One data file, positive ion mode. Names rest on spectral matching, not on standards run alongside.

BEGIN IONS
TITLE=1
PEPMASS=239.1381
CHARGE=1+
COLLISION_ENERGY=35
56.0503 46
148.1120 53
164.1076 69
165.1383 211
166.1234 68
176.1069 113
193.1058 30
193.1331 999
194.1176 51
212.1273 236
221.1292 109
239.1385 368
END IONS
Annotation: Composition C12H19N2O3+; not identified further. Class: Carboxylic acids and derivatives. tR 549 s.
Peaks: 56.0503 C3H6N+; 148.1120 C10H14N+ (loss of C2H5NO3); 164.1076 C10H14NO+ (loss of C2H5NO2); 165.1383 C10H17N2+ (loss of C2H2O3); 166.1234 C10H16NO+ (loss of C2H3NO2); 176.1069 C11H14NO+ (loss of CH5NO2); 193.1331 C11H17N2O+ (loss of CH2O2); 194.1176 C11H16NO2+ (loss of CH3NO); 212.1273 C11H18NO3+ (loss of HCN); 221.1292 C12H17N2O2+ (loss of H2O); 239.1385 precursor
Chance of each structure for C12H18N2O3 [M+H]+: O=C(O)C1C2CNCC(C2)C2CCCC(=O)N21: 4%; 2-amino-6-(2-formyl-5-methylpyrrol-1-yl)hexanoic acid, Cc1ccc(C=O)n1CCCCC(N)C(=O)O (in silico): 4%; O=C(O)C1CC2(CN1)CC1(CCCC1)NC2=O: 3%; something else: 89%

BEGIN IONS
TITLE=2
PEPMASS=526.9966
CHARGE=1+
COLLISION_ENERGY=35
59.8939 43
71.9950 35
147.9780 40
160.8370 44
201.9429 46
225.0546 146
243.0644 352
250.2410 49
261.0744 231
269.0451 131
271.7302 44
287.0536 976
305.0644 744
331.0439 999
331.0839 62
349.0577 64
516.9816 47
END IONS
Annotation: Not annotated. tR 552 s.

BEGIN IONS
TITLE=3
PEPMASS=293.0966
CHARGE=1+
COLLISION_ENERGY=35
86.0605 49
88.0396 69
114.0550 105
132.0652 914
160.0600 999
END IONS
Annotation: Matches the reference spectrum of EDTA. Formula C10H16N2O8, ion [M+H]+, structure O=C(O)CN(CCN(CC(=O)O)CC(=O)O)CC(=O)O. tR 555 s.
Peaks: 86.0605 C4H8NO+; 88.0396 C3H6NO2+; 114.0550 C5H8NO2+; 132.0652 C5H10NO3+; 160.0600 C6H10NO4+ (piece *CCN(CC(=O)O)CC(=O)O)

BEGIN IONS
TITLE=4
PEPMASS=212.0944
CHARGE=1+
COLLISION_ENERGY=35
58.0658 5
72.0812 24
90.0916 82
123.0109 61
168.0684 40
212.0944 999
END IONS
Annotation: Composition C7H18NO4S+; not identified further. Class: Organic sulfonic acids and derivatives. tR 558 s.
Peaks: 58.0658 C3H8N+; 72.0812 C4H10N+; 90.0916 C4H12NO+; 123.0109 C3H7O3S+ (loss of C4H11NO); 168.0684 C5H14NO3S+ (loss of C2H4O); 212.0944 precursor

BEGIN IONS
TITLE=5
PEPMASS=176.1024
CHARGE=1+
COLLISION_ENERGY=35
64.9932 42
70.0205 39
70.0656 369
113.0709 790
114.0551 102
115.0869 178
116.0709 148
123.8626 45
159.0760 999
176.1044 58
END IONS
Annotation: Citrulline, C6H13N3O3, [M+H]+, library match (level 2). SMILES NC(=O)NCCCC(N)C(=O)O. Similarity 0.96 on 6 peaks. tR 561 s.
Peaks: 70.0656 C4H8N+; 113.0709 C5H9N2O+ (loss of CH5NO2); 114.0551 C5H8NO2+ (loss of CH6N2O); 115.0869 C5H11N2O+ (loss of CH3NO2); 116.0709 C5H10NO2+ (piece *CCCC(N)C(=O)O); 159.0760 C6H11N2O3+ (loss of NH3); 176.1044 precursor

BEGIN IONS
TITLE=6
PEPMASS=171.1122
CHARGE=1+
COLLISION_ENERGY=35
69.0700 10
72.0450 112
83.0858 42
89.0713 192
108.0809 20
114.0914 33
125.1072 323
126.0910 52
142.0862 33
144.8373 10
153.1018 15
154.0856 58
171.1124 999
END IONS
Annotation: Composition C8H15N2O2+; not identified further. tR 565 s.
Peaks: 72.0450 C3H6NO+ (loss of C5H9NO); 83.0858 C6H11+ (loss of C2H4N2O2); 89.0713 C3H9N2O+ (loss of C5H6O); 108.0809 C7H10N+ (loss of CH5NO2); 114.0914 C6H12NO+ (loss of C2H3NO); 125.1072 C7H13N2+ (loss of CH2O2); 126.0910 C7H12NO+ (loss of CH3NO); 142.0862 C7H12NO2+ (loss of CH3N); 153.1018 C8H13N2O+ (loss of H2O); 154.0856 C8H12NO2+ (loss of NH3); 171.1124 precursor
Chance of each structure for C8H14N2O2 [M+H]+: 1,5-diazecane-2,6-dione, O=C1CCCCNC(=O)CCN1: 10%; something else: 90%

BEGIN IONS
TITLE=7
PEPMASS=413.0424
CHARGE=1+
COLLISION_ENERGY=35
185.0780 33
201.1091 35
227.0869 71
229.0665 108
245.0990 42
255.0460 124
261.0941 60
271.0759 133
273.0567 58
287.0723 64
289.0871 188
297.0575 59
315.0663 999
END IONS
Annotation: No confident match or formula. tR 565 s.

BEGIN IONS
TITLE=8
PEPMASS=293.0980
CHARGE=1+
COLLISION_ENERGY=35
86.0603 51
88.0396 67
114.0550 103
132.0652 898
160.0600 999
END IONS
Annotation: Neutral formula C10H16N2O8 ([M+H]+); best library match EDTA, SMILES O=C(O)CN(CCN(CC(=O)O)CC(=O)O)CC(=O)O. Compound class: Carboxylic acids and derivatives. tR 577 s.
Peaks: 86.0603 C4H8NO+; 88.0396 C3H6NO2+; 114.0550 C5H8NO2+; 132.0652 C5H10NO3+; 160.0600 C6H10NO4+ (piece *CCN(CC(=O)O)CC(=O)O)

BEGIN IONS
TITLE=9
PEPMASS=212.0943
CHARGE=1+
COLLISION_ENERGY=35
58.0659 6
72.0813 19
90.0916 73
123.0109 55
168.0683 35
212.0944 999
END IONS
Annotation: Composition C7H18NO4S+; not identified further. Class: Organic sulfonic acids and derivatives. tR 580 s.
Peaks: 58.0659 C3H8N+; 72.0813 C4H10N+; 90.0916 C4H12NO+; 123.0109 C3H7O3S+ (loss of C4H11NO); 168.0683 C5H14NO3S+ (loss of C2H4O); 212.0944 precursor

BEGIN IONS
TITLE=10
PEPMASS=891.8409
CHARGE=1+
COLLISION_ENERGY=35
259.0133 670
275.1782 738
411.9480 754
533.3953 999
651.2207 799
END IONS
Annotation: Not annotated. tR 583 s.

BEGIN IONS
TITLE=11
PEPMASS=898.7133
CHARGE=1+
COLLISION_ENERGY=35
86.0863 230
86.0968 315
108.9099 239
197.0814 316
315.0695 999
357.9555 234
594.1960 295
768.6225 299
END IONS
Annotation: Not annotated. tR 586 s.

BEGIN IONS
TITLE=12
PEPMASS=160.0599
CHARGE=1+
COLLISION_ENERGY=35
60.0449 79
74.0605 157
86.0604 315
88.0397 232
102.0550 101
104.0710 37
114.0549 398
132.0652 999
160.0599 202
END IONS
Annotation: Composition C6H10NO4+; not identified further. Class: Carboxylic acids and derivatives. tR 593 s.
Peaks: 60.0449 C2H6NO+; 74.0605 C3H8NO+ (loss of C3H2O3); 86.0604 C4H8NO+ (loss of C2H2O3); 88.0397 C3H6NO2+ (loss of C3H4O2); 102.0550 C4H8NO2+ (loss of C2H2O2); 114.0549 C5H8NO2+ (loss of CH2O2); 132.0652 C5H10NO3+ (loss of CO); 160.0599 precursor

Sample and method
Species: Mus musculus
Acquired on: Thermo Q Exactive Orbitrap
Genotype: Akita diabetic dam
Material: maternal serum
Time: embryonic day 12
Treatment: 13C-glucose infusion of dam for 3 hours
Health: diabetic pregnancy (hyperglycemic)
This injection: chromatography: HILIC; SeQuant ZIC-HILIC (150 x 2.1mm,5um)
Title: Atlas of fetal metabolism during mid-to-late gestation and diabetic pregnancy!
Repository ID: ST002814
